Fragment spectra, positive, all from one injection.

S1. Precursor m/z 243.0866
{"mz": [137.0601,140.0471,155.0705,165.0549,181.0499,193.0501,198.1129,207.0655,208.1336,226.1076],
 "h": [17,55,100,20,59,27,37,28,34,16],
 "assignment": ["C8H9O2+ loss of C3H6O4","C7H8O3+•","C8H11O3+ loss of C3H4O3","C9H9O3+ loss of C2H6O3","C9H9O4+ loss of C2H6O2","C10H9O4+ loss of CH6O2","","C11H11O4+ loss of 2 H2O","",""]}
-> Ion C11H15O6+, likely [M+H]+ of C11H14O6; structure open. Observed at 77 s.
Candidates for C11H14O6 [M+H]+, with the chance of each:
  2,3-dihydroxy-1-(4-hydroxy-3,5-dimethoxyphenyl)propan-1-one, COc1cc(C(=O)C(O)CO)cc(OC)c1O, p=0.44
  not listed, p=0.56

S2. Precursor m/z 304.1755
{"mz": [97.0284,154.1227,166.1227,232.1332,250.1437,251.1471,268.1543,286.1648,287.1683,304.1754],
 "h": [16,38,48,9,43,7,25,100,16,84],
 "assignment": ["C5H5O2+","C9H16NO+ loss of C5H10O5","C10H16NO+ loss of C4H10O5","C14H18NO2+ loss of H8O4","C14H20NO3+ loss of 3 H2O","","C14H22NO4+ loss of 2 H2O","C14H24NO5+ loss of H2O","","precursor"]}
-> Ion C14H26NO6+, likely [M+H]+ of C14H25NO6; structure open. Observed at 78 s.
Candidates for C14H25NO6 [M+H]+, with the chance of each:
  O=C(O)CC1(CNCC2(O)OCC(O)C2O)CCCCC1 (in silico), p=0.14
  CC(C)CC1CC(=O)N(CC2(O)OCC(O)C(O)C2O)C1, p=0.03
  not listed, p=0.83

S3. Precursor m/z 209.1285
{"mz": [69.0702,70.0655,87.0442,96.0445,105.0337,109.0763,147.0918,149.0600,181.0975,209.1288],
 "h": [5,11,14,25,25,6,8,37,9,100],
 "assignment": ["C5H9+ loss of C6H8N2O2","C4H8N+ loss of C7H9NO2","C4H7O2+ loss of C7H10N2","C5H6NO+ loss of C6H11NO","C7H5O+ loss of C4H12N2O","C6H9N2+ loss of C5H8O2","C9H11N2+ loss of C2H6O2","C9H9O2+ loss of C2H8N2","C9H13N2O2+ loss of C2H4","precursor"]}
-> Best ion formula, uncertain: C11H17N2O2+. Observed at 79 s.

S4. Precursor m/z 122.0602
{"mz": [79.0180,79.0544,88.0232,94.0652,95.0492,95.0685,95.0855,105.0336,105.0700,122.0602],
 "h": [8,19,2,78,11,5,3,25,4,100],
 "assignment": ["C5H3O+ loss of C2H5N","C6H7+ loss of HNCO","","C6H8N+ loss of CO","C6H7O+ loss of HCN","","","C7H5O+ loss of NH3","","precursor"]}
-> Ion formula C7H8NO+; adduct and structure open. Observed at 79 s.

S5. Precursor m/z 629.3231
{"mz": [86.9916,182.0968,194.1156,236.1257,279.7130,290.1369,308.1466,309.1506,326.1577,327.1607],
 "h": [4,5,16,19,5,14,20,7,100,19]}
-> Unknown. Observed at 83 s.

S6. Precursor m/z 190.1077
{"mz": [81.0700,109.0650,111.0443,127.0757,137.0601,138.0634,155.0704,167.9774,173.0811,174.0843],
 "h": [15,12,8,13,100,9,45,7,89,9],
 "assignment": ["C6H9+ loss of C2H7NO4","C7H9O+ loss of CH7NO3","C6H7O2+ loss of C2H9NO2","C7H11O2+ loss of CH5NO2","C8H9O2+ loss of 2 H2O + NH3","","C8H11O3+ loss of H2O + NH3","","C8H13O4+ loss of NH3",""]}
-> Ion formula C8H16NO4+; adduct and structure open. Observed at 83 s.

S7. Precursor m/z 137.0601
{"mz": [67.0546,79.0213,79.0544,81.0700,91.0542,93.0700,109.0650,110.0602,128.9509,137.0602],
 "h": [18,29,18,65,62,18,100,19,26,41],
 "assignment": ["C5H7+ loss of C3H2O2","","C6H7+ loss of C2H2O2","C6H9+ loss of C2O2","C7H7+ loss of CH2O2","C7H9+ loss of CO2","C7H9O+ loss of CO","","","precursor"]}
-> Ion formula C8H9O2+; adduct and structure open. Observed at 84 s.

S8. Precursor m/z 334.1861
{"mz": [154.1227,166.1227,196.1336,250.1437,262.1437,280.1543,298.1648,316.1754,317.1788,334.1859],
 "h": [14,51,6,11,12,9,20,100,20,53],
 "assignment": ["C9H16NO+ loss of C6H12O6","C10H16NO+ loss of C5H12O6","C11H18NO2+ loss of C4H10O5","C14H20NO3+ loss of CH8O4","C15H20NO3+ loss of H8O4","C15H22NO4+ loss of 3 H2O","C15H24NO5+ loss of 2 H2O","C15H26NO6+ loss of H2O","","precursor"]}
-> Ion C15H28NO7+, likely [M+H]+ of C15H27NO7; structure open. Observed at 85 s.

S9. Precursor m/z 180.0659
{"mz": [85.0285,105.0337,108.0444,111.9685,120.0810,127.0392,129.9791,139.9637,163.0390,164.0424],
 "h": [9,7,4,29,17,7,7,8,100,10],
 "assignment": ["C4H5O2+ loss of C5H5NO","C7H5O+ loss of C2H5NO2","C6H6NO+ loss of C3H4O2","","","C6H7O3+ loss of C3H3N","","","C9H7O3+ loss of NH3",""]}
-> Ion formula C9H10NO3+; adduct and structure open. Observed at 86 s.
Candidates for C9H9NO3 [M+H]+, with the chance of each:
  methyl 2-carbamoylbenzoate, COC(=O)c1ccccc1C(N)=O (in silico), p=0.11
  not listed, p=0.89

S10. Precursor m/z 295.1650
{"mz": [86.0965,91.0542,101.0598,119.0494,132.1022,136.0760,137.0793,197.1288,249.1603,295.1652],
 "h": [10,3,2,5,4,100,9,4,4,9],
 "assignment": ["C5H12N+","","","C8H7O+ loss of C7H16N2O3","","C8H10NO+ loss of C7H13NO3","","C10H17N2O2+ loss of C5H6O2","","precursor"]}
-> H-Tyr-Leu-OH, CC(C)CC(NC(=O)C(N)Cc1ccc(O)cc1)C(=O)O or a close isomer (C15H22N2O4, [M+H]+). Observed at 87 s.
Candidates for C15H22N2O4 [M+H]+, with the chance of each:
  H-Tyr-Leu-OH, CC(C)CC(NC(=O)C(N)Cc1ccc(O)cc1)C(=O)O, p=0.34
  H-Tyr-Ile-OH, CCC(C)C(NC(=O)C(N)Cc1ccc(O)cc1)C(=O)O, p=0.09
  not listed, p=0.57

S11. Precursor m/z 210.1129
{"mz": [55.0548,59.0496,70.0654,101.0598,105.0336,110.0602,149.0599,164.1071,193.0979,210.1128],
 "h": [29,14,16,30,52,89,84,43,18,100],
 "assignment": ["C4H7+ loss of C7H9NO3","C3H7O+ loss of C8H9NO2","C4H8N+ loss of C7H8O3","C5H9O2+ loss of C6H7NO","C7H5O+ loss of C4H11NO2","C6H8NO+ loss of C5H8O2","C9H9O2+ loss of C2H7NO","C10H14NO+ loss of CH2O2","","precursor"]}
-> Ion formula C11H16NO3+; adduct and structure open. Observed at 92 s.

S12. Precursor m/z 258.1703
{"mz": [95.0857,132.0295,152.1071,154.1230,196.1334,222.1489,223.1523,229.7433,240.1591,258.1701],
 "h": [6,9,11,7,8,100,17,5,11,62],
 "assignment": ["C7H11+ loss of C6H13NO4","C4H6NO4+ loss of C9H18","C9H14NO+ loss of C4H10O3","C9H16NO+ loss of C4H8O3","C11H18NO2+ loss of C2H6O2","C13H20NO2+ loss of 2 H2O","","","C13H22NO3+ loss of H2O","precursor"]}
-> Ion formula C13H24NO4+; adduct and structure open. Observed at 92 s.

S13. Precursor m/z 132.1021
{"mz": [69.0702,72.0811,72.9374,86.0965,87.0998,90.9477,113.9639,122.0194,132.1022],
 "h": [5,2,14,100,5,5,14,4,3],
 "assignment": ["C5H9+ loss of CH5NO2","","","C5H12N+ loss of CH2O2","","","","","precursor"]}
-> Ion C6H14NO2+, likely [M+H]+ of C6H13NO2; structure open. Observed at 94 s.
Candidates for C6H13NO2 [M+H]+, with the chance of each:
  Leucine, CC(C)CC(N)C(=O)O, p=0.23
  Isoleucine, CCC(C)C(N)C(=O)O, p=0.12
  Norleucine, CCCCC(N)C(=O)O, p=0.05
  not listed, p=0.60

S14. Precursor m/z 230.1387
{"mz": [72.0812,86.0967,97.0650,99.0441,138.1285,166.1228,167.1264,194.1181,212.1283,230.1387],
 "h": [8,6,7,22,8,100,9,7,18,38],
 "assignment": ["C4H10N+ loss of C7H10O4","C5H12N+ loss of C6H8O4","C6H9O+ loss of C5H11NO3","C5H7O2+ loss of C6H13NO2","C9H16N+ loss of C2H4O4","C10H16NO+ loss of CH2O2 + H2O","","C11H16NO2+ loss of 2 H2O","C11H18NO3+ loss of H2O","precursor"]}
-> Ion C11H20NO4+, likely [M+H]+ of C11H19NO4; structure open. Likely class: Carboxylic acids and derivatives. Observed at 95 s.
Candidates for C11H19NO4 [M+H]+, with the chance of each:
  O=C(O)CNCC1(CC(=O)O)CCCCC1 (in silico), p=0.13
  CCCCCCC(=CC(=O)O)NCC(=O)O (in silico), p=0.03
  not listed, p=0.84

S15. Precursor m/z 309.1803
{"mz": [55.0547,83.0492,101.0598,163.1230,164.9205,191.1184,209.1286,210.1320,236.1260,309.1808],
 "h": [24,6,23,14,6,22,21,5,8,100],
 "assignment": ["C4H7+","C5H7O+","C5H9O2+","C10H15N2+ loss of C6H10O4","","C11H15N2O+ loss of C5H10O3","C11H17N2O2+ loss of C5H8O2","","","precursor"]}
-> Ion formula C16H25N2O4+; adduct and structure open. Observed at 97 s.

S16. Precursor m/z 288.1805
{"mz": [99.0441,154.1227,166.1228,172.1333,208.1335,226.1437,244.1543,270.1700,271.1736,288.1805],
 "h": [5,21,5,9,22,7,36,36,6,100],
 "assignment": ["C5H7O2+ loss of C9H19NO3","C9H16NO+ loss of C5H10O4","C10H16NO+ loss of C4H10O4","C9H18NO2+ loss of C5H8O3","C12H18NO2+ loss of C2H8O3","C12H20NO3+ loss of C2H6O2","C12H22NO4+ loss of C2H4O","C14H24NO4+ loss of H2O","","precursor"]}
-> Ion C14H26NO5+, likely [M+H]+ of C14H25NO5; structure open. Observed at 97 s.

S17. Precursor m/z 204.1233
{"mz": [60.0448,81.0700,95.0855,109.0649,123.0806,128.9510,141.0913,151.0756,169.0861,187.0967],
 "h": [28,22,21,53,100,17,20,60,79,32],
 "assignment": ["","C6H9+ loss of C3H9NO4","C7H11+ loss of C2H7NO4","C7H9O+ loss of C2H9NO3","C8H11O+ loss of CH7NO3","","C8H13O2+ loss of CH5NO2","C9H11O2+ loss of 2 H2O + NH3","C9H13O3+ loss of H2O + NH3","C9H15O4+ loss of NH3"]}
-> Ion formula C9H18NO4+; adduct and structure open. Observed at 100 s.

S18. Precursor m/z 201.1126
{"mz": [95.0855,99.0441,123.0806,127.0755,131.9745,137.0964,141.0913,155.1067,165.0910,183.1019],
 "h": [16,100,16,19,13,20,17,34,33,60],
 "assignment": ["C7H11+ loss of C3H6O4","C5H7O2+ loss of C5H10O2","C8H11O+ loss of C2H6O3","C7H11O2+ loss of C3H6O2","","C9H13O+ loss of CH2O2 + H2O","C8H13O2+ loss of C2H4O2","C9H15O2+ loss of CH2O2","C10H13O2+ loss of 2 H2O","C10H15O3+ loss of H2O"]}
-> Ion formula C10H17O4+; adduct and structure open. Observed at 101 s.

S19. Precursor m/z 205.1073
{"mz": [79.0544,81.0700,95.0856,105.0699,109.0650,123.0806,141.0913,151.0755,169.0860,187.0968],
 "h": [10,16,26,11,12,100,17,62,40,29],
 "assignment": ["C6H7+ loss of C3H10O5","C6H9+ loss of C3H8O5","C7H11+ loss of C2H6O5","C8H9+ loss of CH8O5","C7H9O+ loss of C2H8O4","C8H11O+ loss of CH6O4","C8H13O2+ loss of CH2O2 + H2O","C9H11O2+ loss of 3 H2O","C9H13O3+ loss of 2 H2O","C9H15O4+ loss of H2O"]}
-> Ion C9H17O5+, likely [M+H]+ of C9H16O5; structure open. Observed at 102 s.

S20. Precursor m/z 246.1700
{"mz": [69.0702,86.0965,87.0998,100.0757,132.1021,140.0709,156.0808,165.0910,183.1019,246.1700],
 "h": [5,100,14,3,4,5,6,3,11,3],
 "assignment": ["C5H9+ loss of C7H15NO4","C5H12N+ loss of C7H12O4","","","","","","","C10H15O3+ loss of C2H9NO","precursor"]}
-> Ion formula C12H24NO4+; adduct and structure open. Observed at 102 s.

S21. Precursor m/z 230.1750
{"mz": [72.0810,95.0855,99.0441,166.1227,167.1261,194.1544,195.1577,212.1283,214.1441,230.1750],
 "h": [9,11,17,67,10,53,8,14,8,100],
 "assignment": ["C4H10N+ loss of C8H14O3","C7H11+ loss of C5H13NO3","C5H7O2+ loss of C7H17NO","C10H16NO+ loss of C2H8O2","","C12H20NO+ loss of 2 H2O","","","C11H20NO3+ loss of CH4","precursor"]}
-> Ion C12H24NO3+, likely [M+H]+ of C12H23NO3; structure open. Observed at 104 s.
Candidates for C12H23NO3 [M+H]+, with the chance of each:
  O=C(O)CC1(CNCCCO)CCCCC1 (in silico), p=0.11
  not listed, p=0.89

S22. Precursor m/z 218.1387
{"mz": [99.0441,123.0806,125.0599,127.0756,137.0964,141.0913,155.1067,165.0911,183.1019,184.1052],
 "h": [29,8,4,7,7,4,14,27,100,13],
 "assignment": ["C5H7O2+ loss of C5H13NO2","C8H11O+ loss of C2H9NO3","C7H9O2+ loss of C3H11NO2","C7H11O2+ loss of C3H9NO2","C9H13O+ loss of CH7NO3","C8H13O2+ loss of C2H7NO2","C9H15O2+ loss of CH5NO2","C10H13O2+ loss of 2 H2O + NH3","C10H15O3+ loss of H2O + NH3",""]}
-> Ion C10H20NO4+, likely [M+NH4]+ of C10H16O4; structure open. Observed at 106 s.
Candidates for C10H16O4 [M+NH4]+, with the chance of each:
  6,9-dioxo-decanoic acid, CC(=O)CCC(=O)CCCCC(=O)O, p=0.18
  not listed, p=0.82

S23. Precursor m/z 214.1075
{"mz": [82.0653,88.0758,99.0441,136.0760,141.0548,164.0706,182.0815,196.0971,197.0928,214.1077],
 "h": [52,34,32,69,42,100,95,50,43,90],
 "assignment": ["C5H8N+ loss of C5H8O4","C4H10NO+ loss of C6H6O3","C5H7O2+ loss of C5H9NO2","C8H10NO+ loss of C2H6O3","C7H9O3+ loss of C3H7NO","C9H10NO2+ loss of CH6O2","C9H12NO3+ loss of CH4O","C10H14NO3+ loss of H2O","","precursor"]}
-> Ion formula C10H16NO4+; adduct and structure open. Observed at 108 s.

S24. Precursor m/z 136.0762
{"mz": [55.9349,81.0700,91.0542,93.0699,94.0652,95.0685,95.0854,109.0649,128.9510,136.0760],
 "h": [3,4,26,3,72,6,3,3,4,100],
 "assignment": ["","C6H9+ loss of C2HNO","C7H7+ loss of CH3NO","C7H9+ loss of HNCO","C6H8N+ loss of C2H2O","","","","","precursor"]}
-> Ion formula C8H10NO+; adduct and structure open. Observed at 109 s.

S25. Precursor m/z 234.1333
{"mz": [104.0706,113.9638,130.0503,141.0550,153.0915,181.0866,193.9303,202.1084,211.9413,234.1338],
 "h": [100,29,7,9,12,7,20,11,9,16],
 "assignment": ["C4H10NO2+ loss of C6H10O3","","C5H8NO3+ loss of C5H12O2","C7H9O3+ loss of C3H11NO2","C9H13O2+ loss of CH7NO3","C10H13O3+ loss of 2 H2O + NH3","","C9H16NO4+ loss of CH4O","","precursor"]}
-> Ion C10H20NO5+, likely [M+H]+ of C10H19NO5; structure open. Observed at 110 s.
Candidates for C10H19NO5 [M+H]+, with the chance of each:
  Methyl pantothenate, COC(=O)CCNC(=O)C(O)C(C)(C)CO, p=0.49
  not listed, p=0.51

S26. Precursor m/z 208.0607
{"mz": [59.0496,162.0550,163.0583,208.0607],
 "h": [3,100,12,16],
 "assignment": ["","C9H8NO2+ loss of CH2O2","","precursor"]}
-> Ion C10H10NO4+, likely [M+H]+ of C10H9NO4; structure open. Observed at 110 s.

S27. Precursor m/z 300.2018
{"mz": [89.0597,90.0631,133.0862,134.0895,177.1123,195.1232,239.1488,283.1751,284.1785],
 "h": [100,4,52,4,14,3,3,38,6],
 "assignment": ["C4H9O2+","","C6H13O3+ loss of C6H17NO4","","","","","C12H27O7+ loss of NH3",""]}
-> C12H26O7, seen as [M+NH4]+; assigned to Hexaethylene glycol, OCCOCCOCCOCCOCCOCCO. Observed at 114 s.
Candidates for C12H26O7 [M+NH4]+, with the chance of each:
  Hexaethylene glycol, OCCOCCOCCOCCOCCOCCO, p=0.94
  not listed, p=0.06

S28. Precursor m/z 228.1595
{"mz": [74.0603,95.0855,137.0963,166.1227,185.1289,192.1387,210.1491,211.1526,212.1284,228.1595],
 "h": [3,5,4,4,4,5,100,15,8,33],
 "assignment": ["","C7H11+ loss of C5H11NO3","C9H13O+ loss of C3H9NO2","","","C12H18NO+ loss of 2 H2O","C12H20NO2+ loss of H2O","","C11H18NO3+ loss of CH4","precursor"]}
-> Ion formula C12H22NO3+; adduct and structure open. Observed at 117 s.

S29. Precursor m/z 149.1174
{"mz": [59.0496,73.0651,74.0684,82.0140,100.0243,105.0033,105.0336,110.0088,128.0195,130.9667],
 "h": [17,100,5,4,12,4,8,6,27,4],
 "assignment": ["C3H7O+ loss of C4H10O2","C4H9O+ loss of C3H8O2","","","","","","","",""]}
-> Ion C7H17O3+, likely [M+H]+ of C7H16O3; structure open. Observed at 117 s.

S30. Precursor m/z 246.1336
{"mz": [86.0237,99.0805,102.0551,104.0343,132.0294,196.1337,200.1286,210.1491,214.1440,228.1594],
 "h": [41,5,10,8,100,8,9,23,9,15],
 "assignment": ["C3H4NO2+ loss of C8H16O3","C6H11O+ loss of C5H9NO4","C4H8NO2+ loss of C7H12O3","C3H6NO3+ loss of C8H14O2","C4H6NO4+ loss of C7H14O","","C10H18NO3+ loss of CH2O2","","",""]}
-> Ion C11H20NO5+, likely [M+H]+ of C11H19NO5; structure open. Observed at 119 s.
Candidates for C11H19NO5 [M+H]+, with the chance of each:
  CCCCCC(=O)CC(NCC(=O)O)C(=O)O (in silico), p=0.20
  not listed, p=0.80

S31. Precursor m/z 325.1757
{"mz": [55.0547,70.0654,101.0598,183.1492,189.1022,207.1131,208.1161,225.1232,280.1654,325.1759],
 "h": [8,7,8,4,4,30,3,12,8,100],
 "assignment": ["C4H7+","C4H8N+","C5H9O2+","C10H19N2O+ loss of C6H6O4","C11H13N2O+ loss of C5H12O4","C11H15N2O2+ loss of C5H10O3","","C11H17N2O3+ loss of C5H8O2","","precursor"]}
-> Best ion formula, uncertain: C16H25N2O5+. Observed at 119 s.

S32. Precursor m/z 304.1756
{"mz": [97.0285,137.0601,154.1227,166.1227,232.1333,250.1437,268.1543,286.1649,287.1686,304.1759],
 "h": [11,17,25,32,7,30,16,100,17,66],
 "assignment": ["C5H5O2+","C8H9O2+ loss of C6H17NO4","C9H16NO+ loss of C5H10O5","C10H16NO+ loss of C4H10O5","C14H18NO2+ loss of H8O4","C14H20NO3+ loss of 3 H2O","C14H22NO4+ loss of 2 H2O","C14H24NO5+ loss of H2O","","precursor"]}
-> Ion C14H26NO6+, likely [M+H]+ of C14H25NO6; structure open. Observed at 119 s.
Candidates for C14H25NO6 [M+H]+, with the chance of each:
  O=C(O)CC1(CNCC2(O)OCC(O)C2O)CCCCC1 (in silico), p=0.14
  CC(C)CC1CC(=O)N(CC2(O)OCC(O)C(O)C2O)C1, p=0.03
  not listed, p=0.83

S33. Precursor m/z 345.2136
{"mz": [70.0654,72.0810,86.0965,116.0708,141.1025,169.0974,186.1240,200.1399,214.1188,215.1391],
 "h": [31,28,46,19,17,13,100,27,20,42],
 "assignment": ["C4H8N+","C4H10N+","C5H12N+","C5H10NO2+","C7H13N2O+","C8H13N2O2+ loss of C7H16N2O3","C8H16N3O2+ loss of C7H13NO3","C9H18N3O2+ loss of C6H11NO3","C9H16N3O3+ loss of C6H13NO2","C10H19N2O3+ loss of C5H10N2O2"]}
-> Ion C15H29N4O5+, likely [M+H]+ of C15H28N4O5; structure open. Observed at 120 s.

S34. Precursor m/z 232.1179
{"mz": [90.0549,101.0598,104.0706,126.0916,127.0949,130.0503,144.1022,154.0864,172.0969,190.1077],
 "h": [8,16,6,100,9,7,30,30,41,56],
 "assignment": ["C3H8NO2+ loss of C7H10O3","C5H9O2+ loss of C5H9NO3","C4H10NO2+ loss of C6H8O3","C7H12NO+ loss of C3H6O4","","C5H8NO3+ loss of C5H10O2","C7H14NO2+ loss of C3H4O3","C8H12NO2+ loss of C2H6O3","C8H14NO3+ loss of C2H4O2","C8H16NO4+ loss of C2H2O"]}
-> Ion C10H18NO5+, likely [M+H]+ of C10H17NO5; structure open. Observed at 120 s.

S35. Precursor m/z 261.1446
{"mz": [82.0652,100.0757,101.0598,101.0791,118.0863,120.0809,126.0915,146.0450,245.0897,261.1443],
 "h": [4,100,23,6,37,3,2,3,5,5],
 "assignment": ["","C5H10NO+ loss of C6H11NO4","C5H9O2+ loss of C6H12N2O3","","C5H12NO2+ loss of C6H9NO3","","","","","precursor"]}
-> Ion C11H21N2O5+, likely [M+H]+ of C11H20N2O5; structure open. Observed at 121 s.
Candidates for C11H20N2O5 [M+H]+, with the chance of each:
  2-(5-aminopentanoylamino)hexanedioic acid, NCCCCC(=O)NC(CCCC(=O)O)C(=O)O, p=0.16
  not listed, p=0.84

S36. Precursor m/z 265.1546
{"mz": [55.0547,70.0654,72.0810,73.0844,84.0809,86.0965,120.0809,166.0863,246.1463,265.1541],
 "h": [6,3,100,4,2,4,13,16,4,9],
 "assignment": ["C4H7+","C4H8N+ loss of C10H13NO3","C4H10N+ valine immonium","","C5H10N+ loss of C9H11NO3","C5H12N+ loss of C9H9NO3","C8H10N+ phenylalanine immonium","C9H12NO2+ loss of C5H9NO","","precursor"]}
-> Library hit: Valylphenylalanine; C14H20N2O3; [M+H]+; CC(C)C(N)C(=O)NC(Cc1ccccc1)C(=O)O. Observed at 123 s.

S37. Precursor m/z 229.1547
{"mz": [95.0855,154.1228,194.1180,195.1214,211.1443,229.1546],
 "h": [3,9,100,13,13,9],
 "assignment": ["","C9H16NO+ loss of C2H5NO2","C11H16NO2+ loss of H2O + NH3","","C11H19N2O2+ loss of H2O","precursor"]}
-> Ion formula C11H21N2O3+; adduct and structure open. Observed at 123 s.

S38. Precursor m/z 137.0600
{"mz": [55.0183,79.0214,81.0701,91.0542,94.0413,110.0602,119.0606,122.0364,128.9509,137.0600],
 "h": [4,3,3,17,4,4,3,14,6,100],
 "assignment": ["C3H3O+ loss of C5H6O","","C6H9+ loss of C2O2","C7H7+ loss of CH2O2","C6H6O+•","","","C7H6O2+•","","precursor"]}
-> Ion formula C8H9O2+; adduct and structure open. Observed at 125 s.
